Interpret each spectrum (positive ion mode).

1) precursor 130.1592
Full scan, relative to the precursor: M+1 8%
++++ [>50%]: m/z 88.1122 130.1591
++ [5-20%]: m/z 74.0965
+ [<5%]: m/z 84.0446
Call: Composition C8H20N+; not identified further. Likely class: Organonitrogen compounds. (p = 1.00). RT = 0.8 min CE 30.

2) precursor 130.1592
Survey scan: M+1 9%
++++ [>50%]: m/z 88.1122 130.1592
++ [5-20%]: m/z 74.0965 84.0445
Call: Composition C8H20N+; not identified further. Likely class: Organonitrogen compounds. (p = 1.00). RT = 0.7 min CE 30.

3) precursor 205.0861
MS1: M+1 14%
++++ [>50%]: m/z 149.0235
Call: Composition C12H13O3+; not identified further. (p = 0.96). RT = 0.7 min CE 30.

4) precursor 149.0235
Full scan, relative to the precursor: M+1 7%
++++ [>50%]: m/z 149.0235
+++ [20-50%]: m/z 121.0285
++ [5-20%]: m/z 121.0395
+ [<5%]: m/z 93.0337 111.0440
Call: Assigned ions: 121.0285 C7H5O2+, 93.0337 C6H5O+. Composition C8H5O3+; not identified further. (p = 1.00). RT = 0.7 min CE 30.

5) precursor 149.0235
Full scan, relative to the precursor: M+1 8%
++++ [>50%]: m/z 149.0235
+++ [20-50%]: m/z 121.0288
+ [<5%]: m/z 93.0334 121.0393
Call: Composition C8H5O3+; not identified further. (p = 1.00). RT = 0.7 min CE 30.

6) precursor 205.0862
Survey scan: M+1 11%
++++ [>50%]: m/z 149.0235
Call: Composition C12H13O3+; not identified further. Possibly formed in the source. (p = 1.00). RT = 0.8 min CE 30.

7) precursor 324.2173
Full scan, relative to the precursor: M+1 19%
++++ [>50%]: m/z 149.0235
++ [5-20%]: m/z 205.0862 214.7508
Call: Composition C18H30NO4+; not identified further. Likely class: Benzene and substituted derivatives. (p = 0.96). RT = 0.8 min CE 30.

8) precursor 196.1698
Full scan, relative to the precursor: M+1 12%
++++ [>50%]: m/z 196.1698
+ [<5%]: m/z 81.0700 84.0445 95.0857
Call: Main product ions: 95.0857 C7H11+, 84.0445 C4H6NO+, 81.0700 C6H9+. Composition C12H22NO+; not identified further. (p = 1.00). RT = 0.8 min CE 30.

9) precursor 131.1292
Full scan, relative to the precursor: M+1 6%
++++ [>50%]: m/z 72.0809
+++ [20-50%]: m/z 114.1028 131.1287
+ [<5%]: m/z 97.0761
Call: Likely formula C5H14N4 ([M+H]+, ion C5H15N4+). Likely class: Organonitrogen compounds. (p = 0.99). RT = 0.8 min CE 30.
Possible structures for C5H14N4 [M+H]+ (probability): Agmatine, N=C(N)NCCCCN: 0.36 | other: 0.64

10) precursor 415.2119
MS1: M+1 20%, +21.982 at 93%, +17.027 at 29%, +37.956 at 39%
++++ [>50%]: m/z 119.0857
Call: Composition C24H31O6+; not identified further. (p = 0.92). RT = 0.8 min CE 30.
Possible structures for C24H32O7 [M+H-H2O]+ (probability): Schizandrin, COc1cc2c(c(OC)c1OC)-c1c(cc(OC)c(OC)c1OC)CC(C)(O)C(C)C2: 0.27 | other: 0.73

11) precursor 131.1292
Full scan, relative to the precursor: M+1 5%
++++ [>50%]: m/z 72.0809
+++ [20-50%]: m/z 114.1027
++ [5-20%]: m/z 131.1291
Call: Best structure, with high confidence: Agmatine, N=C(N)NCCCCN (C5H14N4, [M+H]+). Likely class: Organonitrogen compounds. (p = 0.92). RT = 0.7 min CE 30.
Possible structures for C5H14N4 [M+H]+ (probability): Agmatine, N=C(N)NCCCCN: 0.92 | other: 0.08

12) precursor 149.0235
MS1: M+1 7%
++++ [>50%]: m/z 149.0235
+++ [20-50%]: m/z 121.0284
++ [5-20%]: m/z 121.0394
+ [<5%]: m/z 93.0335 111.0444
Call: Composition C8H5O3+; not identified further. (p = 1.00). RT = 0.6 min CE 30.

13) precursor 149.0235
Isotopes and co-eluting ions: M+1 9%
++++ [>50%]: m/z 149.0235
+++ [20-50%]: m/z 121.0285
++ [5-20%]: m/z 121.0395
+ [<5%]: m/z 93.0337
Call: Peaks explained: 121.0285 C7H5O2+, 93.0337 C6H5O+. Composition C8H5O3+; not identified further. (p = 1.00). RT = 0.8 min CE 30.

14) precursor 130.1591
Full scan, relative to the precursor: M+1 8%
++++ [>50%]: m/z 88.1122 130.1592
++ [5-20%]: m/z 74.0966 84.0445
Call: Composition C8H20N+; not identified further. Likely class: Organonitrogen compounds. (p = 1.00). RT = 0.7 min CE 30.

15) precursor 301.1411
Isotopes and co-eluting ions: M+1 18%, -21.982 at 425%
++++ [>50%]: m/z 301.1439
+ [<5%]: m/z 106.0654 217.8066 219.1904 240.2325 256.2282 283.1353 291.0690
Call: No confident match or formula. RT = 0.7 min CE 30.

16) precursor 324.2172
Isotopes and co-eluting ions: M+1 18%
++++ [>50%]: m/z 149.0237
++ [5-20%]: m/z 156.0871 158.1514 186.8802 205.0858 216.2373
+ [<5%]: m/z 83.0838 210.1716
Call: Composition C18H30NO4+; not identified further. Likely class: Benzene and substituted derivatives. (p = 0.95). RT = 0.7 min CE 30.

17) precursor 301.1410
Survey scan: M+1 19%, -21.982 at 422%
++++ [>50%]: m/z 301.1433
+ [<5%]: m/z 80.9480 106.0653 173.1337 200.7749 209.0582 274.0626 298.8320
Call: Unassigned. RT = 0.8 min CE 30.

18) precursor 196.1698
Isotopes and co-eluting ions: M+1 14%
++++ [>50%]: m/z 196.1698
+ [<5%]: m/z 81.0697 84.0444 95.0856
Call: Assigned ions: 95.0856 C7H11+, 84.0444 C4H6NO+. Composition C12H22NO+; not identified further. (p = 1.00). RT = 0.7 min CE 30.

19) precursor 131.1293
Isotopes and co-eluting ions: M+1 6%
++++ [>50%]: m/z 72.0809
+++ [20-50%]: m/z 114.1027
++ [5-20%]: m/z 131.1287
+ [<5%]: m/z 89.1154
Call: Fragment formulas: 114.1027 C5H12N3+, 72.0809 C4H10N+. Best structure, with high confidence: Agmatine, N=C(N)NCCCCN (C5H14N4, [M+H]+). Likely class: Organonitrogen compounds. (p = 0.92). RT = 0.8 min CE 30.
Possible structures for C5H14N4 [M+H]+ (probability): Agmatine, N=C(N)NCCCCN: 0.92 | other: 0.08

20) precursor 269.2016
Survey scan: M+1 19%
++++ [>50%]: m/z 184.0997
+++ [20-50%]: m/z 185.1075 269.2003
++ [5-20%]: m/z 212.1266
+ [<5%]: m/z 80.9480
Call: Best structure, with high confidence: 6PPD, CC(C)CC(C)Nc1ccc(Nc2ccccc2)cc1 (C18H24N2, [M+H]+). Likely class: Organonitrogen compounds. (p = 0.96). RT = 0.8 min CE 30.
Possible structures for C18H24N2 [M+H]+ (probability): 6PPD, CC(C)CC(C)Nc1ccc(Nc2ccccc2)cc1: 0.96 | other: 0.04

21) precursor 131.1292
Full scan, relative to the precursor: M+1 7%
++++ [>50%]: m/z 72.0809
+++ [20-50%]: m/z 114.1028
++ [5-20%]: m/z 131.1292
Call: Best structure, with high confidence: Agmatine, N=C(N)NCCCCN (C5H14N4, [M+H]+). Likely class: Organonitrogen compounds. (p = 0.93). RT = 0.7 min CE 30.
Possible structures for C5H14N4 [M+H]+ (probability): Agmatine, N=C(N)NCCCCN: 0.93 | other: 0.07

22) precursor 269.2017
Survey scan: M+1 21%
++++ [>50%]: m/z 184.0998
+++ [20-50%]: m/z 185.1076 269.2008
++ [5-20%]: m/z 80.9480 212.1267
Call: Best structure, with high confidence: 6PPD, CC(C)CC(C)Nc1ccc(Nc2ccccc2)cc1 (C18H24N2, [M+H]+). Likely class: Organonitrogen compounds. (p = 0.96). RT = 0.8 min CE 30.
Possible structures for C18H24N2 [M+H]+ (probability): 6PPD, CC(C)CC(C)Nc1ccc(Nc2ccccc2)cc1: 0.96 | other: 0.04

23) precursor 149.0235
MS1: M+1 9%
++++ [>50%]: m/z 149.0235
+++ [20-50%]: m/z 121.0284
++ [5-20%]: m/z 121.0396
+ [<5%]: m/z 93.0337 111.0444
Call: Main product ions: 121.0284 C7H5O2+, 93.0337 C6H5O+. Composition C8H5O3+; not identified further. (p = 1.00). RT = 0.8 min CE 30.

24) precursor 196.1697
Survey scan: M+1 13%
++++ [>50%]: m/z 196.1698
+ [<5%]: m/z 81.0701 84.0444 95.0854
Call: Composition C12H22NO+; not identified further. (p = 1.00). RT = 0.7 min CE 30.

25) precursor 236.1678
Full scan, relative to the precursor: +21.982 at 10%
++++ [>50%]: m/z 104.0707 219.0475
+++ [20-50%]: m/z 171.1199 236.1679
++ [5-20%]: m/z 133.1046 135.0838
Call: No confident match or formula. RT = 0.8 min CE 30.

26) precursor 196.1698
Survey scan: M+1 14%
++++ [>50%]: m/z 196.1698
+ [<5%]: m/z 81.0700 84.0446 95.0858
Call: Composition C12H22NO+; not identified further. (p = 1.00). RT = 0.8 min CE 30.

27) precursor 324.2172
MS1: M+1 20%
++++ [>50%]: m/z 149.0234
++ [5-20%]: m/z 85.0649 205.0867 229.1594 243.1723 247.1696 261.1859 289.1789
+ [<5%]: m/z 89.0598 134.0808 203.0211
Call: Main product ions: 261.1859 C17H25O2+, 247.1696 C16H23O2+, 229.1594 C16H21O+, 149.0234 C8H5O3+. Composition C18H30NO4+; not identified further. Likely class: Benzene and substituted derivatives. (p = 0.99). RT = 0.8 min CE 30.

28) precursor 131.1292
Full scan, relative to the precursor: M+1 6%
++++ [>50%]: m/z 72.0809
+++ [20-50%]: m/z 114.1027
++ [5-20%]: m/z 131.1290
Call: Likely formula C5H14N4 ([M+H]+, ion C5H15N4+). Likely class: Organonitrogen compounds. (p = 0.99). RT = 0.7 min CE 30.
Possible structures for C5H14N4 [M+H]+ (probability): Agmatine, N=C(N)NCCCCN: 0.36 | other: 0.64

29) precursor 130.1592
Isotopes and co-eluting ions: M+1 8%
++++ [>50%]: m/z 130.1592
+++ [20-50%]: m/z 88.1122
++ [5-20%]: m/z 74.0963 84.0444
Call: Composition C8H20N+; not identified further. Likely class: Organonitrogen compounds. (p = 1.00). RT = 0.7 min CE 30.

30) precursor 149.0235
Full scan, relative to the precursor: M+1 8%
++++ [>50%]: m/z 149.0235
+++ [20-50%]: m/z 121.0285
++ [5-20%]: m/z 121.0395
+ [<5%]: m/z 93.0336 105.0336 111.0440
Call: Peaks explained: 121.0285 C7H5O2+, 105.0336 C7H5O+. Composition C8H5O3+; not identified further. (p = 1.00). RT = 0.8 min CE 30.

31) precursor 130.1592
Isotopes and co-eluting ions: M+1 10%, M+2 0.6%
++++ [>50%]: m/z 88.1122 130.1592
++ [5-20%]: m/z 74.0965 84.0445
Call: Assigned ions: 88.1122 C5H14N+, 74.0965 C4H12N+. Composition C8H20N+; not identified further. Likely class: Organonitrogen compounds. (p = 1.00). RT = 0.8 min CE 30.

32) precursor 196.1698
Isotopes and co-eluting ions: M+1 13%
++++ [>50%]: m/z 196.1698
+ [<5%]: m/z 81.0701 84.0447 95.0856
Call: Fragment formulas: 95.0856 C7H11+, 84.0447 C4H6NO+, 81.0701 C6H9+. Composition C12H22NO+; not identified further. (p = 1.00). RT = 0.7 min CE 30.

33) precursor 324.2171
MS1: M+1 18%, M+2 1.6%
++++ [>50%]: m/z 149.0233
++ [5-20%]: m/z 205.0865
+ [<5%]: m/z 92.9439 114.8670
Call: Composition C18H30NO4+; not identified further. Likely class: Benzene and substituted derivatives. (p = 0.92). RT = 0.8 min CE 30.
Possible structures for C18H26O4 [M+NH4]+ (probability): Dipentyl phthalate, CCCCCOC(=O)c1ccccc1C(=O)OCCCCC: 0.10 | other: 0.90

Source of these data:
Sample origin: Arabidopsis thaliana
Instrument: Thermo Q Exactive HF hybrid Orbitrap
Method: lipidomics, CSH C18, positive mode
Material: plant tissue
Dataset: Arabidopsis Nit1 knockout metabolomics
